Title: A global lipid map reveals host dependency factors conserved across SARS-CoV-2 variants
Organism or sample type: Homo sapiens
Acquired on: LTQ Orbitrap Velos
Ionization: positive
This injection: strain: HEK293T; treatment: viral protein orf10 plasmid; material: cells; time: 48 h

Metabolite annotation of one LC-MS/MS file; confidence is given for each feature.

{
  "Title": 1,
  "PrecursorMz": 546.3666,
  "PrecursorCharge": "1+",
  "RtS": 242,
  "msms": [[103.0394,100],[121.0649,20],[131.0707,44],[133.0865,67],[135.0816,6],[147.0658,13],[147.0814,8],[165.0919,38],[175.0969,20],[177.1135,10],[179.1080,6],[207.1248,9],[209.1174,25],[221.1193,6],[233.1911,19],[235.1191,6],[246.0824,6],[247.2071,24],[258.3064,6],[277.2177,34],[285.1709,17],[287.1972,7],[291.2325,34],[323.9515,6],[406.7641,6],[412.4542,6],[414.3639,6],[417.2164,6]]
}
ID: Likely formula C28H48O9 ([M+NH4]+, ion C28H52NO9+). Class: Benzene and substituted derivatives. Confidence 0.93.
Chance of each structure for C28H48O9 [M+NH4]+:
- CC(C)(C)CC(C)(C)c1ccc(OCCOCCOCCOCCOCCOCCOCC(=O)O)cc1 (in silico) 17%
- CCCCCCCCc1ccc(OCCOCCOCCOCCOCCOCCOCC(=O)O)cc1 6%
- none of these 77%
Peaks:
- 291.2325 = C19H31O2+
- 285.1709 = C15H25O5+
- 277.2177 = C18H29O2+
- 247.2071 = C17H27O+
- 246.0824 = C6H16NO9+
- 235.1191 = C10H19O6+
- 233.1911 = C16H25O+
- 209.1174 = C12H17O3+
- 179.1080 = C11H15O2+
- 177.1135 = C8H17O4+
- 175.0969 = C8H15O4+
- 165.0919 = C10H13O2+
- 147.0814 = C10H11O+
- 147.0658 = C6H11O4+
- 135.0816 = C9H11O+
- 133.0865 = C6H13O3+
- 131.0707 = C6H11O3+
- 121.0649 = C8H9O+
- 103.0394 = C4H7O3+

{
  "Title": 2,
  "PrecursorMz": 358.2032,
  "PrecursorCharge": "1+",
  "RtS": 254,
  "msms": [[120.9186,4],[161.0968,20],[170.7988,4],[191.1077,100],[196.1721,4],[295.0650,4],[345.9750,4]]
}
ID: Ion formula C21H28NO4+; adduct and structure open. Confidence 0.99.
Peaks:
- 191.1077 = C12H15O2+
- 161.0968 = C11H13O+

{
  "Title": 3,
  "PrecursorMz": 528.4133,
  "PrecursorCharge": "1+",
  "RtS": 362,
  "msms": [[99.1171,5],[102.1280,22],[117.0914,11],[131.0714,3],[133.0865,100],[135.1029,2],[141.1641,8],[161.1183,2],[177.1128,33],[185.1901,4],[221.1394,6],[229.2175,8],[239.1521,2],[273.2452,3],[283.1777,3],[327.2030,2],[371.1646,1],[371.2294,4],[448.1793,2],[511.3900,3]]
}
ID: Ion formula C26H58NO9+; adduct and structure open. Class: Organooxygen compounds. Confidence 1.00.
Peaks:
- 371.2294 = C16H35O9+
- 229.2175 = C14H29O2+
- 221.1394 = C10H21O5+
- 185.1901 = C12H25O+
- 177.1128 = C8H17O4+
- 141.1641 = C10H21+
- 133.0865 = C6H13O3+
- 117.0914 = C6H13O2+
- 99.1171 = C7H15+

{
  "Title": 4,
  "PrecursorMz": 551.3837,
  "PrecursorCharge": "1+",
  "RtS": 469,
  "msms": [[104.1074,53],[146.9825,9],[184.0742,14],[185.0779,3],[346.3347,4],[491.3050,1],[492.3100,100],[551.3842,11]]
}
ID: Ion formula C32H52N2NaO4+; adduct and structure open. Another ion of the same compound would help confirm this. Confidence 0.92.
Peaks:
- 551.3842 = C32H52N2NaO4+ precursor
- 492.3100 = C29H43NNaO4+
- 184.0742 = C10H11NNaO+
- 104.1074 = C5H14NO+

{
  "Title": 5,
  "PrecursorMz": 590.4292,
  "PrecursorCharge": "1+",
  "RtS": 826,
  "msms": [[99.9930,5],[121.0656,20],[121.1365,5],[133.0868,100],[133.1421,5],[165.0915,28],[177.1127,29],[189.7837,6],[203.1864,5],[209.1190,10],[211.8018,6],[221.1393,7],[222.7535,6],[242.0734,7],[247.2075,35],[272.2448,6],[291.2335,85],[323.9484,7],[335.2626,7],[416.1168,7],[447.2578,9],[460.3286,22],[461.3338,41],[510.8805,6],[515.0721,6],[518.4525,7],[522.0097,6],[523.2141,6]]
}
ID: Ion formula C31H60NO9+; adduct and structure open. Confidence 0.99.
Peaks:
- 460.3286 = C24H46NO7+
- 291.2335 = C19H31O2+
- 247.2075 = C17H27O+
- 209.1190 = C12H17O3+
- 165.0915 = C10H13O2+
- 121.0656 = C8H9O+

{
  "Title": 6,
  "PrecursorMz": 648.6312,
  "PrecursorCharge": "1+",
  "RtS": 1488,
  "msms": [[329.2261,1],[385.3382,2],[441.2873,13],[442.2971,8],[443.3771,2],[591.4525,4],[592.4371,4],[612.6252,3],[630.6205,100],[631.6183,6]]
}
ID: Likely formula C42H81NO3 ([M+H]+, ion C42H82NO3+). Class: Sphingolipids. Confidence 0.92.
Peaks:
- 630.6205 = C42H80NO2+

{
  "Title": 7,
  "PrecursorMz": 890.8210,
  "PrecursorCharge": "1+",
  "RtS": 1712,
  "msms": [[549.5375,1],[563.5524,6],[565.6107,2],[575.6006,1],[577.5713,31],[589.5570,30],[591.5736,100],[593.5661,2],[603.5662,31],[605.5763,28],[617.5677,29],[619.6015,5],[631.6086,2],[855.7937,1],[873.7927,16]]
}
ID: Ion formula C56H108NO6+; adduct and structure open. Class: Glycerolipids. Confidence 0.92.
Peaks:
- 873.7927 = C56H105O6+
- 591.5736 = C39H75O3+
- 589.5570 = C39H73O3+
